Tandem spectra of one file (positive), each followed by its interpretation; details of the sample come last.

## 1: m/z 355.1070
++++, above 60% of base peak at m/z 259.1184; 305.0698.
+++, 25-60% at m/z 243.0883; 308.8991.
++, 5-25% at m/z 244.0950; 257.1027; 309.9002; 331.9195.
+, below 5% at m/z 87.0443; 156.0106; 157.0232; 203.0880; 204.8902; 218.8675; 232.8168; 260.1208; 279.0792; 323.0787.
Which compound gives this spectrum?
C14H19N4O5S+; most likely C14H18N4O5S as [M+H]+. No structure assigned. Observed at 307 s.
Annotated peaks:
156.0106 = C6H6NO2S+
244.0950 = C12H12N4O2+•
257.1027 = C13H13N4O2+ loss of CH6O3S
259.1184 = C13H15N4O2+ loss of CH4O3S
305.0698 = C13H13N4O3S+ loss of CH6O2

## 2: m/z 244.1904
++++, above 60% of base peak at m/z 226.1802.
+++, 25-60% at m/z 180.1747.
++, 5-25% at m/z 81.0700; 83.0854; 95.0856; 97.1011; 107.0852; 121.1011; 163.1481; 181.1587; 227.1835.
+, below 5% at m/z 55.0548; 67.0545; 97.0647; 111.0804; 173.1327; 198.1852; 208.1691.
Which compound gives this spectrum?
C13H26NO3+; most likely C13H25NO3 as [M+H]+. No structure assigned. Likely class: Fatty Acyls. Observed at 318 s.
Annotated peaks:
67.0545 = C5H7+
81.0700 = C6H9+
83.0854 = C6H11+
95.0856 = C7H11+
97.1011 = C7H13+
107.0852 = C8H11+
121.1011 = C9H13+
163.1481 = C12H19+ loss of CH7NO3
173.1327 = C13H17+ loss of H9NO3
180.1747 = C12H22N+ loss of CH2O2 + H2O
181.1587 = C12H21O+ loss of CH5NO2
198.1852 = C12H24NO+ loss of CH2O2
208.1691 = C13H22NO+ loss of 2 H2O
226.1802 = C13H24NO2+ loss of H2O
Chance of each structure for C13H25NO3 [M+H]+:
13-amino-13-oxotridecanoic acid, NC(=O)CCCCCCCCCCCC(=O)O (in silico) (21%)
something else (79%)

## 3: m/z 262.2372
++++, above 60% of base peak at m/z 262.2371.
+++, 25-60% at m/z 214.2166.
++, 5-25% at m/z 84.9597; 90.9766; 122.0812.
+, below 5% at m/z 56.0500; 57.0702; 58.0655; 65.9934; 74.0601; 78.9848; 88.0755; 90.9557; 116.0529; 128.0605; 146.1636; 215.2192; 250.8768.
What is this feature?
Ion formula C14H32NO3+; adduct and structure open. Observed at 327 s.
Annotated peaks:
56.0500 = C3H6N+
57.0702 = C4H9+
58.0655 = C3H8N+
74.0601 = C3H8NO+
88.0755 = C4H10NO+
122.0812 = C4H12NO3+
214.2166 = C13H28NO+ loss of CH4O2
262.2371 = C14H32NO3+ (precursor)
Chance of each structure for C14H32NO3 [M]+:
CCCCCCCCCC[N+](O)(CCO)CCO (in silico) (15%)
something else (85%)

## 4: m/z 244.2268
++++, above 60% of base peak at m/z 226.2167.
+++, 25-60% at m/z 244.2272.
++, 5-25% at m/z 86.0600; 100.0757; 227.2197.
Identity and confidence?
C14H30NO2+; most likely C14H29NO2 as [M+H]+. No structure assigned. Observed at 328 s.
Annotated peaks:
86.0600 = C4H8NO+
100.0757 = C5H10NO+
226.2167 = C14H28NO+ loss of H2O
244.2272 = C14H30NO2+ (precursor)

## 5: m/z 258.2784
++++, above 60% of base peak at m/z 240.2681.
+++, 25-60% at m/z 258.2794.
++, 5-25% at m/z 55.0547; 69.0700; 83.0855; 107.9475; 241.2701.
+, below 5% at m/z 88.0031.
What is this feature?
C16H36NO+; most likely C16H35NO as [M+H]+. No structure assigned. Observed at 348 s.
Annotated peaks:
55.0547 = C4H7+
69.0700 = C5H9+
83.0855 = C6H11+
240.2681 = C16H34N+ loss of H2O
258.2794 = C16H36NO+ (precursor)
Chance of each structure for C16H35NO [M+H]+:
1-aminohexadecan-2-ol, CCCCCCCCCCCCCCC(O)CN (22%)
CCCCCCCCCCCCC(O)CCCN (in silico) (3%)
something else (75%)

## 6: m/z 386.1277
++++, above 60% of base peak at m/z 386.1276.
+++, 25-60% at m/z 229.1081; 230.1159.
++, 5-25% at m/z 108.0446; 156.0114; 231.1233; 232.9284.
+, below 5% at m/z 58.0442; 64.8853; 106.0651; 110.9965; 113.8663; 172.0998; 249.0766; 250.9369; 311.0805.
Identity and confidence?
C18H20N5O3S+; most likely C18H19N5O3S as [M+H]+. No structure assigned. Likely class: Benzene and substituted derivatives. Observed at 370 s.
Annotated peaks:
106.0651 = C7H8N+
108.0446 = C6H6NO+
156.0114 = C6H6NO2S+
229.1081 = C12H13N4O+
230.1159 = C12H14N4O+•
231.1233 = C12H15N4O+
249.0766 = C14H9N4O+
386.1276 = C18H20N5O3S+ (precursor)
Chance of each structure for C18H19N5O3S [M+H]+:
Nc1ccc(S(=O)(=O)Nc2nc3ccccc3nc2N2CCOCC2)cc1 (11%)
something else (89%)

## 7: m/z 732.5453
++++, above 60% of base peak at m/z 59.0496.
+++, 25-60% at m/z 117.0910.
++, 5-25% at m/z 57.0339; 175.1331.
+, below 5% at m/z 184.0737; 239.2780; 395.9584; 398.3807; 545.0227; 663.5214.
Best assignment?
Best structure, with high confidence: PPG (12), CC(O)COC(C)COC(C)COC(C)COC(C)COC(C)COC(C)COC(C)COC(C)COC(C)COC(C)COC(C)CO (C36H74O13, [M+NH4]+). Observed at 413 s.
Annotated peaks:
57.0339 = C3H5O+
59.0496 = C3H7O+
117.0910 = C6H13O2+
175.1331 = C9H19O3+
Chance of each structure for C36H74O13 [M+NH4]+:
PPG (12), CC(O)COC(C)COC(C)COC(C)COC(C)COC(C)COC(C)COC(C)COC(C)COC(C)COC(C)COC(C)CO (94%)
something else (6%)

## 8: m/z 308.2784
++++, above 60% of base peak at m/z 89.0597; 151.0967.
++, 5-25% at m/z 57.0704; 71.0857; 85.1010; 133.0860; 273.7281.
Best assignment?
C16H38NO4+; most likely C16H34O4 as [M+NH4]+. No structure assigned. Observed at 439 s.
Annotated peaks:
57.0704 = C4H9+
71.0857 = C5H11+
85.1010 = C6H13+
151.0967 = C6H15O4+
Chance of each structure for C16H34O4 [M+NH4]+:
2-[2-(2-decoxyethoxy)ethoxy]ethanol, CCCCCCCCCCOCCOCCOCCO (49%)
2-[2-[2-(8-methylnonoxy)ethoxy]ethoxy]ethanol, CC(C)CCCCCCCOCCOCCOCCO (14%)
2-[2-[2-(3-methylnonoxy)ethoxy]ethoxy]ethanol, CCCCCCC(C)CCOCCOCCOCCO (6%)
2-[2-[2-(7-methylnonoxy)ethoxy]ethoxy]ethanol, CCC(C)CCCCCCOCCOCCOCCO (4%)
something else (27%)

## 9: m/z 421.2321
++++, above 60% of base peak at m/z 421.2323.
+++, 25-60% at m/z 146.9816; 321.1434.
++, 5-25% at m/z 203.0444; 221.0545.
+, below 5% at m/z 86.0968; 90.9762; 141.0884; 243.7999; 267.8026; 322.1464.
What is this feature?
C18H39NaO7P+; most likely C18H39O7P as [M+Na]+. No structure assigned. Likely class: Organic phosphoric acids and derivatives. Observed at 455 s.
Annotated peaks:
146.9816 = C2H5NaO4P+
203.0444 = C6H13NaO4P+
221.0545 = C6H15NaO5P+
321.1434 = C12H27NaO6P+
421.2323 = C18H39NaO7P+ (precursor)
Chance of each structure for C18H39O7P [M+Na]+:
Tri(butoxyethyl)phosphate, CCCCOCCOP(=O)(OCCOCCCC)OCCOCCCC (17%)
something else (83%)

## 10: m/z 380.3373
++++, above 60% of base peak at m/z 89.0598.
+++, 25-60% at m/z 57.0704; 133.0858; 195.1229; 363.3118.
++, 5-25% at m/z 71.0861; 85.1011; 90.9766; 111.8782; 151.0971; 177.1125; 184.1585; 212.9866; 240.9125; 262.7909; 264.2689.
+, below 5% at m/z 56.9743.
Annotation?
Ion formula C20H46NO5+; adduct and structure open. Observed at 490 s.
Annotated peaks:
57.0704 = C4H9+
71.0861 = C5H11+
85.1011 = C6H13+
151.0971 = C6H15O4+
195.1229 = C8H19O5+
264.2689 = C18H34N+
363.3118 = C20H43O5+ loss of NH3

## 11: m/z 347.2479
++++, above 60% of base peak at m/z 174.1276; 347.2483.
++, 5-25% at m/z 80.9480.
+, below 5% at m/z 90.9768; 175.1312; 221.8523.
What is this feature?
Ion formula C24H31N2+; adduct and structure open. Observed at 493 s.
Annotated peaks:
174.1276 = C12H16N+
347.2483 = C24H31N2+ (precursor)

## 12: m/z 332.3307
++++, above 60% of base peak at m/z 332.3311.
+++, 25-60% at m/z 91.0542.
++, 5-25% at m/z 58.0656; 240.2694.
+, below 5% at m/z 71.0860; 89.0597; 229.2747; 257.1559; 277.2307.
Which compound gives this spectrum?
[M]+ of C23H42N: Benzyl-dimethyl-tetradecylammonium, CCCCCCCCCCCCCC[N+](C)(C)Cc1ccccc1, or an isomer much like it. Observed at 499 s.
Annotated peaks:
58.0656 = C3H8N+
71.0860 = C5H11+
91.0542 = C7H7+
240.2694 = C16H34N+ loss of C7H8
332.3311 = C23H42N+ (precursor)
Chance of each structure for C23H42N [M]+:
Benzyl-dimethyl-tetradecylammonium, CCCCCCCCCCCCCC[N+](C)(C)Cc1ccccc1 (48%)
something else (52%)

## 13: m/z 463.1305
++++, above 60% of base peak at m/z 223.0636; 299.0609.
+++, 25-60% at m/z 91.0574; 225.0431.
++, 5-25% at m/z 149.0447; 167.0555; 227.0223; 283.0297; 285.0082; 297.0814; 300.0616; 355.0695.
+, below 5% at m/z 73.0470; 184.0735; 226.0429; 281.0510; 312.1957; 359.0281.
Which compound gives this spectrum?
Ion formula C23H22F3N2O3S+; adduct and structure open. Observed at 516 s.
Annotated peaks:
91.0574 = C4H11S+
297.0814 = C20H10FN2+
299.0609 = C16H13NO3S+•

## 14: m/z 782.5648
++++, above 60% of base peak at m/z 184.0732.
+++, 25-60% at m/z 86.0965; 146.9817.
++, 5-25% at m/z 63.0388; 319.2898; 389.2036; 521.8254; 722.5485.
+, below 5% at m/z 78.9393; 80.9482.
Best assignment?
Ion formula C42H82NNaO8P+; adduct and structure open. Observed at 521 s.
Annotated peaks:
86.0965 = C5H12N+
146.9817 = C2H5NaO4P+

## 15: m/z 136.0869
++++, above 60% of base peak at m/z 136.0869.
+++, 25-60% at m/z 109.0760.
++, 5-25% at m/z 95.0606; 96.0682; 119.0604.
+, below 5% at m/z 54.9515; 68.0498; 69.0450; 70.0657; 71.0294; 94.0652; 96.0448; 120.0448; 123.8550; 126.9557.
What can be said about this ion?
Ion formula C7H10N3+; adduct and structure open. Observed at 529 s.
Annotated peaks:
68.0498 = C4H6N+ loss of C3H4N2
69.0450 = C3H5N2+ loss of C4H5N
70.0657 = C4H8N+ loss of C3H2N2
94.0652 = C6H8N+ loss of CH2N2
95.0606 = C5H7N2+ loss of C2H3N
109.0760 = C6H9N2+ loss of HCN
119.0604 = C7H7N2+ loss of NH3
136.0869 = C7H10N3+ (precursor)

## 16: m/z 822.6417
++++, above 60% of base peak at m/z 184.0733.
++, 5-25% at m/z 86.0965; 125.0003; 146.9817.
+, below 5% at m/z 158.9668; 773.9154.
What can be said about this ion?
C48H89NO7P+; most likely C48H88NO7P as [M+H]+. No structure assigned. Likely class: Glycerophospholipids. Observed at 532 s.
Annotated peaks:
86.0965 = C5H12N+
125.0003 = C2H6O4P+
184.0733 = C5H15NO4P+

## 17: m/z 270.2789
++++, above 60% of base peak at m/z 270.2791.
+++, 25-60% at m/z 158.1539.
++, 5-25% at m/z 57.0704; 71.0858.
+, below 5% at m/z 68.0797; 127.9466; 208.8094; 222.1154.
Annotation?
C17H36NO+; most likely C17H35NO as [M+H]+. No structure assigned. Observed at 532 s.
Annotated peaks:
57.0704 = C4H9+
71.0858 = C5H11+
158.1539 = C9H20NO+
270.2791 = C17H36NO+ (precursor)
Chance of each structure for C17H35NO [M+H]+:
N,N-bis(2-ethylhexyl)formamide, CCCCC(CC)CN(C=O)CC(CC)CCCC (28%)
N,N-dioctylformamide, CCCCCCCCN(C=O)CCCCCCCC (6%)
N-octylnonanamide, CCCCCCCCNC(=O)CCCCCCCC (4%)
something else (62%)

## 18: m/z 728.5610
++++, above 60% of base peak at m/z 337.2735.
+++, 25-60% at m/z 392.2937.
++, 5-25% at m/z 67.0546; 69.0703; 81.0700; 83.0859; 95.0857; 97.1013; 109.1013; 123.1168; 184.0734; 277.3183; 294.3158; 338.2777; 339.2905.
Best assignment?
Level 3: C41H78NO7P | [M+H]+ | PE O-36:3 or isomer. Observed at 555 s.
Annotated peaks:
95.0857 = C7H11+
97.1013 = C7H13+
109.1013 = C8H13+
123.1168 = C9H15+
294.3158 = C20H40N+
337.2735 = C21H37O3+
339.2905 = C21H39O3+

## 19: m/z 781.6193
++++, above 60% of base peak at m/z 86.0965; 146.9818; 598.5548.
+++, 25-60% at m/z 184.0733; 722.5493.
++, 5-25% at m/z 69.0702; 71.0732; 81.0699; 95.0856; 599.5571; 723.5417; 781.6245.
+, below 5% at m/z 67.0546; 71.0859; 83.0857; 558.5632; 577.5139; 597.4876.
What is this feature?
Lipid SM 38:1;O2 (C43H87N2O6P, [M+Na]+); chains and positions are not fixed. Observed at 557 s.
Annotated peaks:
69.0702 = C5H9+
81.0699 = C6H9+
86.0965 = C5H12N+
95.0856 = C7H11+
146.9818 = C2H5NaO4P+
723.5417 = C39H77N2NaO6P+ loss of C4H10
781.6245 = C43H87N2NaO6P+ (precursor)

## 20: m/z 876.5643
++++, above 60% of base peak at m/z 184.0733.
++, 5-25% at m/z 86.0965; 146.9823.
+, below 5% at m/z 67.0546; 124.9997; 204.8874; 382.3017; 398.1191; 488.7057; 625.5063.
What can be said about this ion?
No confident match or formula. Observed at 572 s.

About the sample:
Acquired on: Q Exactive
Study design: NIST SRM-1950 human plasma reference material was extracted with 80% ethanol and run on five different C18 UHPLC columns with a Q-Exactive. The design compares column chemistry and particle size across a serial dilution series.
Run details: run type: blank; method: Kinetex 1.7 um C18
Data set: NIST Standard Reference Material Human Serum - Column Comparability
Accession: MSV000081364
